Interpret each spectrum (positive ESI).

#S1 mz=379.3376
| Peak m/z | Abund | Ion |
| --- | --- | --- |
| 57.0690 | 188 | C4H9+ |
| 67.0536 | 48 | C5H7+ |
| 69.0692 | 565 | C5H9+ |
| 71.0854 | 45 | C5H11+ |
| 81.0694 | 44 | C6H9+ |
| 83.0851 | 182 | C6H11+ |
| 95.0852 | 56 | C7H11+ |
| 109.1001 | 69 | C8H13+ |
| 123.1164 | 62 | C9H15+ |
| 125.1319 | 425 | C9H17+ |
| 145.1002 | 79 | C11H13+ |
| 147.1169 | 49 | C11H15+ |
| 149.1326 | 81 | C11H17+ |
| 157.0997 | 85 |  |
| 159.1158 | 100 | C12H15+ |
| 161.1317 | 117 | C12H17+ |
| 173.1321 | 47 | C13H17+ |
| 175.1477 | 38 | C13H19+ |
| 187.1466 | 41 | C14H19+ |
| 189.1649 | 57 |  |
| 199.1484 | 59 | C15H19+ |
| 201.1638 | 76 | C15H21+ |
| 253.1946 | 323 | C19H25+ |
| 255.2106 | 93 | C19H27+ |
| 283.2428 | 79 | C21H31+ loss of C7H12 |
| 295.2427 | 112 | C22H31+ loss of C6H12 |
| 309.2571 | 104 | C23H33+ loss of C5H10 |
| 379.3352 | 1000 | C28H43+ (precursor) |
Interpretation: Composition C28H43+; not identified further. Retention time: 9.1 min.
Structure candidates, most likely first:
Ergosterol, CC(C)C(C)C=CC(C)C1CCC2C3=CC=C4CC(O)CCC4(C)C3CCC21C as [M+H-H2O]+ (26%)
CC(C)C(C)C=CC(C)C1CCC2C3C(O)C=C4CC(O)CCC4(C)C3CCC12C as [M+H-2H2O]+ (8%)
CC1=C(C=CC2=CCCC3(C)C2CCC3C(C)C=CC(C)C(C)C)CC(O)CC1 as [M+H-H2O]+ (4%)
ergosta-7,22-diene-3beta,6beta-diol, CC(C)C(C)C=CC(C)C1CCC2C3=CC(O)C4CC(O)CCC4(C)C3CCC21C as [M+H-2H2O]+ (3%)
other (59%)

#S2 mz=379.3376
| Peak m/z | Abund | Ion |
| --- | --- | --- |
| 55.0532 | 67 | C4H7+ |
| 57.0691 | 239 | C4H9+ |
| 67.0535 | 49 | C5H7+ |
| 69.0691 | 1000 | C5H9+ |
| 81.0698 | 91 | C6H9+ |
| 83.0854 | 268 | C6H11+ |
| 93.0690 | 55 | C7H9+ |
| 95.0842 | 91 |  |
| 97.1007 | 25 |  |
| 105.0693 | 43 | C8H9+ |
| 109.1000 | 31 |  |
| 121.1009 | 67 | C9H13+ |
| 123.1149 | 43 |  |
| 125.1323 | 82 | C9H17+ |
| 131.0846 | 46 | C10H11+ |
| 133.1013 | 73 | C10H13+ |
| 145.1007 | 122 | C11H13+ |
| 147.1179 | 43 |  |
| 157.1019 | 41 |  |
| 159.1160 | 172 | C12H15+ |
| 161.1319 | 77 | C12H17+ |
| 173.1320 | 37 |  |
| 187.1460 | 46 |  |
| 201.1646 | 43 |  |
| 215.1786 | 25 |  |
| 253.1941 | 53 | C19H25+ |
| 309.2592 | 33 |  |
| 379.3347 | 83 | C28H43+ (precursor) |
Interpretation: Composition C28H43+; not identified further. Class: Steroids and steroid derivatives. Retention time: 8.8 min.
Structure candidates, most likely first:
Ergosterol, CC(C)C(C)C=CC(C)C1CCC2C3=CC=C4CC(O)CCC4(C)C3CCC21C as [M+H-H2O]+ (26%)
CC(C)C(C)C=CC(C)C1CCC2C3C(O)C=C4CC(O)CCC4(C)C3CCC12C as [M+H-2H2O]+ (8%)
CC1=C(C=CC2=CCCC3(C)C2CCC3C(C)C=CC(C)C(C)C)CC(O)CC1 as [M+H-H2O]+ (4%)
ergosta-7,22-diene-3beta,6beta-diol, CC(C)C(C)C=CC(C)C1CCC2C3=CC(O)C4CC(O)CCC4(C)C3CCC21C as [M+H-2H2O]+ (3%)
other (59%)

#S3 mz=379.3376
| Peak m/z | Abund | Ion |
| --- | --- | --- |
| 57.0692 | 229 | C4H9+ |
| 67.0531 | 31 |  |
| 69.0694 | 1000 | C5H9+ |
| 81.0700 | 71 | C6H9+ |
| 83.0853 | 230 | C6H11+ |
| 93.0699 | 28 |  |
| 95.0850 | 59 | C7H11+ |
| 107.0841 | 60 |  |
| 119.0848 | 29 |  |
| 121.1013 | 50 | C9H13+ |
| 125.1319 | 71 | C9H17+ |
| 131.0854 | 44 | C10H11+ |
| 133.1002 | 27 |  |
| 135.1160 | 27 |  |
| 145.1007 | 129 | C11H13+ |
| 147.1175 | 34 |  |
| 149.1323 | 48 | C11H17+ |
| 157.1004 | 30 |  |
| 159.1160 | 151 | C12H15+ |
| 161.1316 | 23 |  |
| 171.1171 | 35 |  |
| 173.1314 | 46 | C13H17+ |
| 185.1329 | 31 |  |
| 187.1488 | 23 |  |
| 199.1479 | 32 |  |
| 253.1951 | 98 | C19H25+ |
| 309.2561 | 28 |  |
| 379.3356 | 50 | C28H43+ (precursor) |
Interpretation: Composition C28H43+; not identified further. Retention time: 8.9 min.
Structure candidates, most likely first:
Ergosterol, CC(C)C(C)C=CC(C)C1CCC2C3=CC=C4CC(O)CCC4(C)C3CCC21C as [M+H-H2O]+ (26%)
CC(C)C(C)C=CC(C)C1CCC2C3C(O)C=C4CC(O)CCC4(C)C3CCC12C as [M+H-2H2O]+ (8%)
CC1=C(C=CC2=CCCC3(C)C2CCC3C(C)C=CC(C)C(C)C)CC(O)CC1 as [M+H-H2O]+ (4%)
ergosta-7,22-diene-3beta,6beta-diol, CC(C)C(C)C=CC(C)C1CCC2C3=CC(O)C4CC(O)CCC4(C)C3CCC21C as [M+H-2H2O]+ (3%)
other (59%)

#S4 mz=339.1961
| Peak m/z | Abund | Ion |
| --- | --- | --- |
| 41.0384 | 167 | C3H5+ |
| 53.0385 | 243 | C4H5+ |
| 55.0538 | 317 | C4H7+ |
| 67.0543 | 124 | C5H7+ |
| 77.0384 | 184 | C6H5+ |
| 79.0539 | 246 | C6H7+ |
| 83.0488 | 1000 | C5H7O+ |
| 91.0537 | 348 | C7H7+ |
| 105.0694 | 280 | C8H9+ |
| 109.0636 | 135 | C7H9O+ |
| 115.0537 | 250 | C9H7+ |
| 117.0698 | 256 | C9H9+ |
| 119.0486 | 176 | C8H7O+ |
| 119.0860 | 247 | C9H11+ |
| 128.0614 | 147 | C10H8+• |
| 129.0701 | 342 | C10H9+ |
| 131.0850 | 120 | C10H11+ |
| 139.0400 | 140 |  |
| 141.0700 | 135 | C11H9+ |
| 142.0771 | 151 | C11H10+• |
| 143.0856 | 120 | C11H11+ |
| 145.1005 | 274 | C11H13+ |
| 154.0645 | 251 |  |
| 157.1007 | 122 | C12H13+ |
| 168.0815 | 181 |  |
| 169.0892 | 145 |  |
| 183.1050 | 249 |  |
| 198.1270 | 205 |  |
Interpretation: Composition C22H27O3+; not identified further. Retention time: 9.0 min.

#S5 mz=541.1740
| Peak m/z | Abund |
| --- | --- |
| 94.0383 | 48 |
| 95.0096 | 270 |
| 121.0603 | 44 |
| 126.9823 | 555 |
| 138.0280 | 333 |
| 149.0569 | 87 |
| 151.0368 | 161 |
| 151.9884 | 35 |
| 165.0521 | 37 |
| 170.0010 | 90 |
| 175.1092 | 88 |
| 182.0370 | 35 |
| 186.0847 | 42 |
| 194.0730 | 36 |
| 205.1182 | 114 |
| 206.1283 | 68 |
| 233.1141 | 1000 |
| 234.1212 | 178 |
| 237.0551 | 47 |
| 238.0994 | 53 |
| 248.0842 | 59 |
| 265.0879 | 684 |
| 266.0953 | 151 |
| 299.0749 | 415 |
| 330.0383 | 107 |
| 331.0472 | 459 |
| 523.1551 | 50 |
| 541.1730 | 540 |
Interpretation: No confident match or formula. Retention time: 9.1 min.

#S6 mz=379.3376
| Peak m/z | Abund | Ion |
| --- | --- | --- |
| 57.0691 | 284 | C4H9+ |
| 67.0530 | 62 |  |
| 69.0692 | 680 | C5H9+ |
| 71.0852 | 41 | C5H11+ |
| 83.0849 | 313 | C6H11+ |
| 95.0847 | 55 | C7H11+ |
| 107.0838 | 71 |  |
| 109.1005 | 67 | C8H13+ |
| 119.0849 | 40 | C9H11+ |
| 123.1174 | 71 | C9H15+ |
| 125.1317 | 524 | C9H17+ |
| 133.0995 | 44 |  |
| 143.0844 | 62 | C11H11+ |
| 145.1013 | 117 | C11H13+ |
| 159.1161 | 116 | C12H15+ |
| 165.1621 | 38 |  |
| 173.1314 | 41 | C13H17+ |
| 187.1467 | 49 | C14H19+ |
| 199.1477 | 54 | C15H19+ |
| 201.1639 | 59 | C15H21+ |
| 213.1640 | 76 | C16H21+ |
| 215.1774 | 54 |  |
| 219.2120 | 46 |  |
| 253.1950 | 275 | C19H25+ |
| 271.2416 | 46 | C20H31+ |
| 295.2419 | 104 | C22H31+ loss of C6H12 |
| 309.2567 | 195 | C23H33+ loss of C5H10 |
| 379.3356 | 1000 | C28H43+ (precursor) |
Interpretation: Composition C28H43+; not identified further. Retention time: 8.8 min.
Structure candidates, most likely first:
Ergosterol, CC(C)C(C)C=CC(C)C1CCC2C3=CC=C4CC(O)CCC4(C)C3CCC21C as [M+H-H2O]+ (26%)
CC(C)C(C)C=CC(C)C1CCC2C3C(O)C=C4CC(O)CCC4(C)C3CCC12C as [M+H-2H2O]+ (8%)
CC1=C(C=CC2=CCCC3(C)C2CCC3C(C)C=CC(C)C(C)C)CC(O)CC1 as [M+H-H2O]+ (4%)
ergosta-7,22-diene-3beta,6beta-diol, CC(C)C(C)C=CC(C)C1CCC2C3=CC(O)C4CC(O)CCC4(C)C3CCC21C as [M+H-2H2O]+ (3%)
other (59%)

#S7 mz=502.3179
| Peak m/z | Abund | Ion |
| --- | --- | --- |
| 69.0324 | 13 |  |
| 91.0534 | 10 | C7H7+ |
| 107.0840 | 11 |  |
| 109.0642 | 11 | C7H9O+ |
| 111.0800 | 29 |  |
| 133.1010 | 825 | C10H13+ |
| 147.0804 | 17 | C10H11O+ |
| 149.0955 | 127 | C10H13O+ |
| 153.0911 | 40 | C9H13O2+ |
| 169.0850 | 28 |  |
| 171.1015 | 114 | C9H15O3+ |
| 187.0989 | 13 |  |
| 189.1124 | 283 | C9H17O4+ |
| 319.1914 | 20 |  |
| 333.1702 | 15 |  |
| 337.2015 | 248 |  |
| 351.1808 | 56 |  |
| 467.2794 | 21 |  |
| 485.2903 | 1000 | C29H41O6+ loss of NH3 |
| 486.2943 | 17 |  |
Interpretation: C29H40O6, [M+NH4]+: CCCc1ccc(C2OC(C(O)CO)C3OC(c4ccc(CCC)cc4)OC(CCC)C3O2)cc1 or an isomer (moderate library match). Retention time: 8.8 min.

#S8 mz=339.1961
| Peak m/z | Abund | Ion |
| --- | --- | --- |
| 53.0385 | 433 | C4H5+ |
| 77.0384 | 218 | C6H5+ |
| 79.0540 | 269 | C6H7+ |
| 83.0488 | 1000 | C5H7O+ |
| 91.0535 | 305 | C7H7+ |
| 93.0693 | 122 | C7H9+ |
| 99.0616 | 120 |  |
| 105.0691 | 244 | C8H9+ |
| 117.0697 | 175 | C9H9+ |
| 119.0847 | 184 | C9H11+ |
| 128.0612 | 177 | C10H8+• |
| 129.0688 | 364 | C10H9+ |
| 130.0645 | 504 |  |
| 139.0374 | 153 |  |
| 142.0775 | 184 | C11H10+• |
| 145.1006 | 193 | C11H13+ |
| 147.0439 | 105 | C9H7O2+ |
| 154.0648 | 269 |  |
| 156.0804 | 193 |  |
| 167.0719 | 146 |  |
| 168.0801 | 223 |  |
| 169.0883 | 255 |  |
| 182.0967 | 198 |  |
| 183.1036 | 437 |  |
| 191.0674 | 108 |  |
| 197.1163 | 196 | C11H17O3+ |
| 198.1285 | 606 |  |
| 199.0868 | 133 |  |
Interpretation: Composition C22H27O3+; not identified further. Retention time: 9.0 min.

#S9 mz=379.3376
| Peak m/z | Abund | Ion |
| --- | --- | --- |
| 57.0695 | 350 | C4H9+ |
| 67.0535 | 118 | C5H7+ |
| 69.0692 | 764 | C5H9+ |
| 72.0883 | 48 |  |
| 83.0851 | 251 | C6H11+ |
| 97.1003 | 65 | C7H13+ |
| 119.0847 | 74 | C9H11+ |
| 123.1164 | 90 | C9H15+ |
| 125.1319 | 599 | C9H17+ |
| 131.0847 | 55 | C10H11+ |
| 133.1017 | 60 | C10H13+ |
| 143.0842 | 83 | C11H11+ |
| 145.1004 | 219 | C11H13+ |
| 149.1326 | 65 | C11H17+ |
| 155.0863 | 63 |  |
| 159.1169 | 132 | C12H15+ |
| 185.1334 | 60 |  |
| 187.1469 | 80 | C14H19+ |
| 193.1941 | 60 | C14H25+ |
| 199.1475 | 109 | C15H19+ |
| 227.1781 | 52 | C17H23+ |
| 253.1950 | 246 | C19H25+ |
| 255.2108 | 89 | C19H27+ |
| 267.2102 | 68 | C20H27+ |
| 295.1038 | 68 |  |
| 295.2424 | 95 | C22H31+ loss of C6H12 |
| 309.2567 | 149 | C23H33+ loss of C5H10 |
| 379.3363 | 1000 | C28H43+ (precursor) |
Interpretation: Composition C28H43+; not identified further. Retention time: 9.0 min.
Structure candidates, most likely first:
Ergosterol, CC(C)C(C)C=CC(C)C1CCC2C3=CC=C4CC(O)CCC4(C)C3CCC21C as [M+H-H2O]+ (26%)
CC(C)C(C)C=CC(C)C1CCC2C3C(O)C=C4CC(O)CCC4(C)C3CCC12C as [M+H-2H2O]+ (8%)
CC1=C(C=CC2=CCCC3(C)C2CCC3C(C)C=CC(C)C(C)C)CC(O)CC1 as [M+H-H2O]+ (4%)
ergosta-7,22-diene-3beta,6beta-diol, CC(C)C(C)C=CC(C)C1CCC2C3=CC(O)C4CC(O)CCC4(C)C3CCC21C as [M+H-2H2O]+ (3%)
other (59%)

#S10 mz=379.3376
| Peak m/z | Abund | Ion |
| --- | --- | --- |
| 55.0537 | 46 | C4H7+ |
| 57.0690 | 295 | C4H9+ |
| 69.0691 | 1000 | C5H9+ |
| 71.0853 | 23 |  |
| 81.0695 | 83 | C6H9+ |
| 83.0848 | 250 | C6H11+ |
| 95.0845 | 37 |  |
| 107.0840 | 43 |  |
| 109.0995 | 30 |  |
| 119.0856 | 36 |  |
| 121.1010 | 36 |  |
| 123.1164 | 38 |  |
| 125.1316 | 74 | C9H17+ |
| 131.0846 | 27 |  |
| 133.1004 | 46 | C10H13+ |
| 135.1158 | 25 |  |
| 145.1004 | 137 | C11H13+ |
| 147.1170 | 64 | C11H15+ |
| 149.1322 | 25 |  |
| 157.1010 | 38 |  |
| 159.1165 | 137 | C12H15+ |
| 161.1324 | 34 |  |
| 185.1335 | 26 |  |
| 199.1477 | 40 | C15H19+ |
| 201.1636 | 27 |  |
| 253.1951 | 52 | C19H25+ |
| 309.2570 | 46 | C23H33+ loss of C5H10 |
| 379.3357 | 53 | C28H43+ (precursor) |
Interpretation: Composition C28H43+; not identified further. Retention time: 8.9 min.
Structure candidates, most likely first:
Ergosterol, CC(C)C(C)C=CC(C)C1CCC2C3=CC=C4CC(O)CCC4(C)C3CCC21C as [M+H-H2O]+ (26%)
CC(C)C(C)C=CC(C)C1CCC2C3C(O)C=C4CC(O)CCC4(C)C3CCC12C as [M+H-2H2O]+ (8%)
CC1=C(C=CC2=CCCC3(C)C2CCC3C(C)C=CC(C)C(C)C)CC(O)CC1 as [M+H-H2O]+ (4%)
ergosta-7,22-diene-3beta,6beta-diol, CC(C)C(C)C=CC(C)C1CCC2C3=CC(O)C4CC(O)CCC4(C)C3CCC21C as [M+H-2H2O]+ (3%)
other (59%)

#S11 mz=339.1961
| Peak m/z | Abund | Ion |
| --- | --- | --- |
| 53.0383 | 99 | C4H5+ |
| 69.0340 | 93 | C4H5O+ |
| 77.0385 | 84 | C6H5+ |
| 79.0539 | 131 | C6H7+ |
| 83.0486 | 1000 | C5H7O+ |
| 91.0534 | 168 | C7H7+ |
| 105.0693 | 237 | C8H9+ |
| 115.0537 | 116 | C9H7+ |
| 117.0697 | 109 | C9H9+ |
| 119.0852 | 114 | C9H11+ |
| 125.0231 | 105 | C6H5O3+ |
| 128.0618 | 104 | C10H8+• |
| 129.0697 | 140 | C10H9+ |
| 130.0647 | 282 |  |
| 131.0851 | 93 | C10H11+ |
| 133.0998 | 91 |  |
| 139.0384 | 85 | C7H7O3+ |
| 142.0773 | 75 |  |
| 143.0716 | 66 |  |
| 154.0651 | 126 |  |
| 155.0735 | 103 |  |
| 156.0816 | 186 |  |
| 168.0804 | 271 |  |
| 169.0876 | 138 |  |
| 182.0947 | 74 |  |
| 183.1043 | 241 |  |
| 197.1155 | 116 |  |
| 198.1258 | 228 |  |
Interpretation: Composition C22H27O3+; not identified further. Retention time: 9.1 min.

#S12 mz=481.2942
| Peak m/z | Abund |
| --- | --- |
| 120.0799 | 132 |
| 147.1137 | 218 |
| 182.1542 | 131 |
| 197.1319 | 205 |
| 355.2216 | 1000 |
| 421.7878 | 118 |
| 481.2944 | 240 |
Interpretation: Unassigned. Retention time: 9.2 min.

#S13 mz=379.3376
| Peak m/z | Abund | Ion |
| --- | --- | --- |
| 57.0692 | 502 | C4H9+ |
| 67.0531 | 67 | C5H7+ |
| 69.0693 | 794 | C5H9+ |
| 81.0695 | 64 | C6H9+ |
| 83.0850 | 152 | C6H11+ |
| 107.0859 | 51 | C8H11+ |
| 119.0852 | 37 | C9H11+ |
| 121.1002 | 68 | C9H13+ |
| 123.1150 | 67 |  |
| 125.1321 | 513 | C9H17+ |
| 135.1161 | 68 | C10H15+ |
| 145.1007 | 215 | C11H13+ |
| 149.1327 | 60 | C11H17+ |
| 159.1163 | 129 | C12H15+ |
| 163.1471 | 99 | C12H19+ |
| 175.1476 | 36 | C13H19+ |
| 191.1778 | 60 | C14H23+ |
| 199.1478 | 67 | C15H19+ |
| 201.1635 | 95 | C15H21+ |
| 213.1642 | 75 | C16H21+ |
| 239.1805 | 61 |  |
| 247.2404 | 33 | C18H31+ |
| 253.1942 | 243 | C19H25+ |
| 255.2109 | 87 | C19H27+ |
| 295.2400 | 183 | C22H31+ loss of C6H12 |
| 309.2560 | 164 | C23H33+ loss of C5H10 |
| 338.1730 | 53 |  |
| 379.3358 | 1000 | C28H43+ (precursor) |
Interpretation: Composition C28H43+; not identified further. Retention time: 9.0 min.
Structure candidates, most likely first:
Ergosterol, CC(C)C(C)C=CC(C)C1CCC2C3=CC=C4CC(O)CCC4(C)C3CCC21C as [M+H-H2O]+ (26%)
CC(C)C(C)C=CC(C)C1CCC2C3C(O)C=C4CC(O)CCC4(C)C3CCC12C as [M+H-2H2O]+ (8%)
CC1=C(C=CC2=CCCC3(C)C2CCC3C(C)C=CC(C)C(C)C)CC(O)CC1 as [M+H-H2O]+ (4%)
ergosta-7,22-diene-3beta,6beta-diol, CC(C)C(C)C=CC(C)C1CCC2C3=CC(O)C4CC(O)CCC4(C)C3CCC21C as [M+H-2H2O]+ (3%)
other (59%)

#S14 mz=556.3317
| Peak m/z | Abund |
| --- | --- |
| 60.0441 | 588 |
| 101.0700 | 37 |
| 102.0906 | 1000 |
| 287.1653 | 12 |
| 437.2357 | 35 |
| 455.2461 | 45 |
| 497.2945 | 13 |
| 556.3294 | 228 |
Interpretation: Not annotated. Retention time: 8.8 min.

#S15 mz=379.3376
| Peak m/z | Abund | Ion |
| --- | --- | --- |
| 41.0379 | 42 | C3H5+ |
| 57.0693 | 278 | C4H9+ |
| 69.0691 | 1000 | C5H9+ |
| 81.0693 | 70 | C6H9+ |
| 83.0851 | 285 | C6H11+ |
| 95.0841 | 72 |  |
| 97.1003 | 35 |  |
| 105.0695 | 61 | C8H9+ |
| 107.0842 | 74 |  |
| 119.0858 | 43 | C9H11+ |
| 121.1010 | 42 | C9H13+ |
| 123.1168 | 55 | C9H15+ |
| 125.1318 | 180 | C9H17+ |
| 133.1011 | 45 | C10H13+ |
| 135.1161 | 32 |  |
| 137.1319 | 33 |  |
| 145.1009 | 88 | C11H13+ |
| 147.1165 | 37 |  |
| 149.1323 | 56 | C11H17+ |
| 155.0836 | 36 |  |
| 159.1156 | 81 | C12H15+ |
| 183.1164 | 30 |  |
| 201.1634 | 49 | C15H21+ |
| 213.1620 | 34 |  |
| 239.1781 | 43 | C18H23+ |
| 253.1945 | 112 | C19H25+ |
| 295.2428 | 35 |  |
| 379.3338 | 77 | C28H43+ (precursor) |
Interpretation: Composition C28H43+; not identified further. Retention time: 9.1 min.
Structure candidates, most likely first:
Ergosterol, CC(C)C(C)C=CC(C)C1CCC2C3=CC=C4CC(O)CCC4(C)C3CCC21C as [M+H-H2O]+ (26%)
CC(C)C(C)C=CC(C)C1CCC2C3C(O)C=C4CC(O)CCC4(C)C3CCC12C as [M+H-2H2O]+ (8%)
CC1=C(C=CC2=CCCC3(C)C2CCC3C(C)C=CC(C)C(C)C)CC(O)CC1 as [M+H-H2O]+ (4%)
ergosta-7,22-diene-3beta,6beta-diol, CC(C)C(C)C=CC(C)C1CCC2C3=CC(O)C4CC(O)CCC4(C)C3CCC21C as [M+H-2H2O]+ (3%)
other (59%)

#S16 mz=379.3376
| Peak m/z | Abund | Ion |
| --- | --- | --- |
| 41.0388 | 29 |  |
| 57.0692 | 341 | C4H9+ |
| 69.0693 | 1000 | C5H9+ |
| 71.0854 | 32 |  |
| 81.0702 | 104 | C6H9+ |
| 83.0852 | 344 | C6H11+ |
| 93.0693 | 34 |  |
| 95.0863 | 83 |  |
| 105.0709 | 31 |  |
| 119.0836 | 45 |  |
| 121.1006 | 60 | C9H13+ |
| 125.1319 | 121 | C9H17+ |
| 133.1023 | 56 |  |
| 135.1159 | 42 | C10H15+ |
| 137.1330 | 42 | C10H17+ |
| 139.0040 | 31 |  |
| 145.1007 | 173 | C11H13+ |
| 159.1165 | 182 | C12H15+ |
| 161.1316 | 37 |  |
| 183.1169 | 44 | C14H15+ |
| 187.1504 | 50 |  |
| 199.1474 | 31 |  |
| 201.1637 | 39 |  |
| 227.1801 | 58 | C17H23+ |
| 253.1938 | 48 | C19H25+ |
| 269.2234 | 34 |  |
| 309.2557 | 29 |  |
| 379.3369 | 73 | C28H43+ (precursor) |
Interpretation: Composition C28H43+; not identified further. Retention time: 9.0 min.
Structure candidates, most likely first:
Ergosterol, CC(C)C(C)C=CC(C)C1CCC2C3=CC=C4CC(O)CCC4(C)C3CCC21C as [M+H-H2O]+ (26%)
CC(C)C(C)C=CC(C)C1CCC2C3C(O)C=C4CC(O)CCC4(C)C3CCC12C as [M+H-2H2O]+ (8%)
CC1=C(C=CC2=CCCC3(C)C2CCC3C(C)C=CC(C)C(C)C)CC(O)CC1 as [M+H-H2O]+ (4%)
ergosta-7,22-diene-3beta,6beta-diol, CC(C)C(C)C=CC(C)C1CCC2C3=CC(O)C4CC(O)CCC4(C)C3CCC21C as [M+H-2H2O]+ (3%)
other (59%)

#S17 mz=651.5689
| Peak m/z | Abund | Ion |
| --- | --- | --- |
| 354.3011 | 9 |  |
| 371.3311 | 9 |  |
| 598.5187 | 6 |  |
| 615.5445 | 9 | C39H71N2O3+ loss of 2 H2O |
| 616.5289 | 222 | C39H70NO4+ loss of H2O + NH3 |
| 617.5297 | 6 |  |
| 633.5558 | 126 | C39H73N2O4+ loss of H2O |
| 634.5397 | 32 | C39H72NO5+ loss of NH3 |
| 651.5667 | 1000 | C39H75N2O5+ (precursor) |
Interpretation: Best formula C39H74N2O5 as [M+H]+; not identified further. Retention time: 9.1 min.

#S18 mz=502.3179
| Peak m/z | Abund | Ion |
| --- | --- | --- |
| 43.0168 | 18 |  |
| 57.0328 | 21 |  |
| 57.0693 | 18 |  |
| 69.0328 | 23 |  |
| 69.0689 | 20 |  |
| 71.0482 | 24 |  |
| 79.0537 | 13 | C6H7+ |
| 81.0696 | 20 |  |
| 85.0282 | 16 |  |
| 85.0641 | 89 | C5H9O+ |
| 93.0694 | 16 |  |
| 103.0385 | 19 |  |
| 107.0856 | 13 |  |
| 109.0640 | 40 | C7H9O+ |
| 111.0797 | 95 |  |
| 123.0797 | 17 |  |
| 125.0963 | 28 |  |
| 127.0753 | 49 |  |
| 129.0903 | 29 |  |
| 133.1010 | 1000 | C10H13+ |
| 141.0900 | 17 |  |
| 147.0803 | 29 | C10H11O+ |
| 149.0960 | 281 | C10H13O+ |
| 153.0910 | 88 | C9H13O2+ |
| 171.1011 | 268 | C9H15O3+ |
| 189.1125 | 179 | C9H17O4+ |
| 337.2024 | 18 |  |
| 485.2910 | 16 | C29H41O6+ loss of NH3 |
Interpretation: Level 3: C29H40O6 | [M+NH4]+ | CCCc1ccc(C2OC(C(O)CO)C3OC(c4ccc(CCC)cc4)OC(CCC)C3O2)cc1 or isomer. Retention time: 8.8 min.

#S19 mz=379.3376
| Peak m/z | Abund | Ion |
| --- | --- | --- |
| 57.0690 | 330 | C4H9+ |
| 67.0529 | 43 |  |
| 69.0692 | 660 | C5H9+ |
| 83.0853 | 438 | C6H11+ |
| 109.1009 | 84 | C8H13+ |
| 120.0912 | 48 |  |
| 123.1167 | 111 | C9H15+ |
| 125.1317 | 365 | C9H17+ |
| 133.1015 | 73 | C10H13+ |
| 145.1001 | 167 | C11H13+ |
| 157.0995 | 45 |  |
| 159.1155 | 111 | C12H15+ |
| 171.1167 | 48 | C13H15+ |
| 177.1627 | 50 | C13H21+ |
| 185.1328 | 64 | C14H17+ |
| 193.1942 | 59 | C14H25+ |
| 199.1474 | 85 | C15H19+ |
| 201.1632 | 61 | C15H21+ |
| 213.1643 | 43 | C16H21+ |
| 247.2395 | 40 |  |
| 253.1943 | 163 | C19H25+ |
| 255.2101 | 126 | C19H27+ |
| 267.2081 | 62 |  |
| 271.2391 | 57 |  |
| 295.2425 | 189 | C22H31+ loss of C6H12 |
| 309.2569 | 239 | C23H33+ loss of C5H10 |
| 351.0838 | 59 |  |
| 379.3358 | 1000 | C28H43+ (precursor) |
Interpretation: Composition C28H43+; not identified further. Retention time: 9.2 min.
Structure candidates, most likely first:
Ergosterol, CC(C)C(C)C=CC(C)C1CCC2C3=CC=C4CC(O)CCC4(C)C3CCC21C as [M+H-H2O]+ (26%)
CC(C)C(C)C=CC(C)C1CCC2C3C(O)C=C4CC(O)CCC4(C)C3CCC12C as [M+H-2H2O]+ (8%)
CC1=C(C=CC2=CCCC3(C)C2CCC3C(C)C=CC(C)C(C)C)CC(O)CC1 as [M+H-H2O]+ (4%)
ergosta-7,22-diene-3beta,6beta-diol, CC(C)C(C)C=CC(C)C1CCC2C3=CC(O)C4CC(O)CCC4(C)C3CCC21C as [M+H-2H2O]+ (3%)
other (59%)

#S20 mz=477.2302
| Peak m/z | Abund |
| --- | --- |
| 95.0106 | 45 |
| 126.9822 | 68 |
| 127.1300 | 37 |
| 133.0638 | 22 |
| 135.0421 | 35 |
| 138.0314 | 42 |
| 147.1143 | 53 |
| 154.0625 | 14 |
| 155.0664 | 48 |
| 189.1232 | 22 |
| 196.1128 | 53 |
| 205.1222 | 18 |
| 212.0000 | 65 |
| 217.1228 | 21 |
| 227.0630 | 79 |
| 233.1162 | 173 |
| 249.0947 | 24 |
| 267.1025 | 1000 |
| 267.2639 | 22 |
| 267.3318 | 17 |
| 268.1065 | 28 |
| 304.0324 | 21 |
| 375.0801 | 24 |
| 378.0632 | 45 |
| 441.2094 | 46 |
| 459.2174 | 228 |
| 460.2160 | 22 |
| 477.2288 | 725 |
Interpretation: No confident match or formula. Retention time: 8.8 min.

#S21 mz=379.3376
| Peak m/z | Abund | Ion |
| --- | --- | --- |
| 55.0533 | 37 |  |
| 57.0692 | 383 | C4H9+ |
| 67.0532 | 43 | C5H7+ |
| 69.0692 | 1000 | C5H9+ |
| 71.0853 | 30 |  |
| 81.0695 | 79 | C6H9+ |
| 83.0854 | 205 | C6H11+ |
| 93.0696 | 33 |  |
| 95.0844 | 76 | C7H11+ |
| 107.0844 | 39 |  |
| 109.1007 | 59 | C8H13+ |
| 121.1008 | 45 | C9H13+ |
| 123.1169 | 34 |  |
| 125.1318 | 90 | C9H17+ |
| 131.0849 | 43 | C10H11+ |
| 133.1008 | 61 | C10H13+ |
| 135.1157 | 28 |  |
| 145.1007 | 142 | C11H13+ |
| 147.1166 | 35 |  |
| 149.1323 | 37 |  |
| 159.1162 | 131 | C12H15+ |
| 171.1168 | 29 |  |
| 185.1324 | 37 |  |
| 199.1477 | 62 | C15H19+ |
| 201.1630 | 48 | C15H21+ |
| 213.1637 | 27 |  |
| 253.1943 | 61 | C19H25+ |
| 379.3344 | 39 | C28H43+ (precursor) |
Interpretation: Composition C28H43+; not identified further. Retention time: 8.9 min.
Structure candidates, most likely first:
Ergosterol, CC(C)C(C)C=CC(C)C1CCC2C3=CC=C4CC(O)CCC4(C)C3CCC21C as [M+H-H2O]+ (26%)
CC(C)C(C)C=CC(C)C1CCC2C3C(O)C=C4CC(O)CCC4(C)C3CCC12C as [M+H-2H2O]+ (8%)
CC1=C(C=CC2=CCCC3(C)C2CCC3C(C)C=CC(C)C(C)C)CC(O)CC1 as [M+H-H2O]+ (4%)
ergosta-7,22-diene-3beta,6beta-diol, CC(C)C(C)C=CC(C)C1CCC2C3=CC(O)C4CC(O)CCC4(C)C3CCC21C as [M+H-2H2O]+ (3%)
other (59%)

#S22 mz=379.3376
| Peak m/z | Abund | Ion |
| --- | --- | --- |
| 57.0692 | 337 | C4H9+ |
| 67.0536 | 65 | C5H7+ |
| 69.0691 | 754 | C5H9+ |
| 81.0698 | 75 | C6H9+ |
| 83.0855 | 319 | C6H11+ |
| 95.0846 | 53 | C7H11+ |
| 97.0997 | 40 |  |
| 107.0852 | 55 | C8H11+ |
| 109.0998 | 41 |  |
| 121.1010 | 50 | C9H13+ |
| 123.1165 | 38 | C9H15+ |
| 125.1320 | 380 | C9H17+ |
| 133.1018 | 46 |  |
| 135.1164 | 38 | C10H15+ |
| 143.0858 | 36 | C11H11+ |
| 145.1006 | 154 | C11H13+ |
| 159.1162 | 98 | C12H15+ |
| 163.1480 | 46 | C12H19+ |
| 187.1493 | 42 |  |
| 199.1481 | 55 | C15H19+ |
| 201.1635 | 71 | C15H21+ |
| 213.1635 | 53 | C16H21+ |
| 241.1959 | 37 |  |
| 253.1948 | 308 | C19H25+ |
| 255.2122 | 39 |  |
| 295.2414 | 115 | C22H31+ loss of C6H12 |
| 309.2585 | 128 | C23H33+ loss of C5H10 |
| 379.3355 | 1000 | C28H43+ (precursor) |
Interpretation: Composition C28H43+; not identified further. Class: Steroids and steroid derivatives. Retention time: 8.9 min.
Structure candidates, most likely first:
Ergosterol, CC(C)C(C)C=CC(C)C1CCC2C3=CC=C4CC(O)CCC4(C)C3CCC21C as [M+H-H2O]+ (26%)
CC(C)C(C)C=CC(C)C1CCC2C3C(O)C=C4CC(O)CCC4(C)C3CCC12C as [M+H-2H2O]+ (8%)
CC1=C(C=CC2=CCCC3(C)C2CCC3C(C)C=CC(C)C(C)C)CC(O)CC1 as [M+H-H2O]+ (4%)
ergosta-7,22-diene-3beta,6beta-diol, CC(C)C(C)C=CC(C)C1CCC2C3=CC(O)C4CC(O)CCC4(C)C3CCC21C as [M+H-2H2O]+ (3%)
other (59%)

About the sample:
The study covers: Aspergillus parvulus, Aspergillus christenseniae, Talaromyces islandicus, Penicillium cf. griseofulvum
Acquired on: 6545 Q-TOF LC/MS
Dataset: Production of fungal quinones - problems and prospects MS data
